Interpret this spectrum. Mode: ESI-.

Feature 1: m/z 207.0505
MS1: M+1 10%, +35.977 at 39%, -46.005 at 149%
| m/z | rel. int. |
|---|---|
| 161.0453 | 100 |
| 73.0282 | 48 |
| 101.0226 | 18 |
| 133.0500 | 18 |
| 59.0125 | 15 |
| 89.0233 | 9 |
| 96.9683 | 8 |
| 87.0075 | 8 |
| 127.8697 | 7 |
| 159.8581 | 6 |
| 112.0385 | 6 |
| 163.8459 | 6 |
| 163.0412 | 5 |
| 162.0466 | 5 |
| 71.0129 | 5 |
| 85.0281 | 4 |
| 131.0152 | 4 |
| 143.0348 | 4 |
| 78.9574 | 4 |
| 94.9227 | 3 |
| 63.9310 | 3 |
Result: Composition C7H11O7-; not identified further. RT 85 s. Collision energy 30.
Annotated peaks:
59.0125 = C2H3O2-
71.0129 = C3H3O2-
73.0282 = C3H5O2-
85.0281 = C4H5O2-
87.0075 = C3H3O3-
89.0233 = C3H5O3-
133.0500 = C5H9O4- (loss of C2H2O3)
161.0453 = C6H9O5- (loss of CH2O2)

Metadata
Sample origin: Homo sapiens
Acquired on: Agilent 6545 QTOF
Study design: Metabolomic profiling of triple-negative breast cancer MDA-MB-231 cells with or without knockdown of the histone demethylase KDM2B. Control (empty vector) and shKDM2B cells were compared, with four biological replicates each, in positive and negative ionization modes.
Run details: extract: 80% methanol; genotype: KDM2B knockdown (shKDM2B); strain: MDA-MB-231; material: breast cancer cells; chromatography: Reversed phase; Agilent InfityLab Poroshell 120 SB-C18 (100 x 2.1mm, 2.7um)
Project: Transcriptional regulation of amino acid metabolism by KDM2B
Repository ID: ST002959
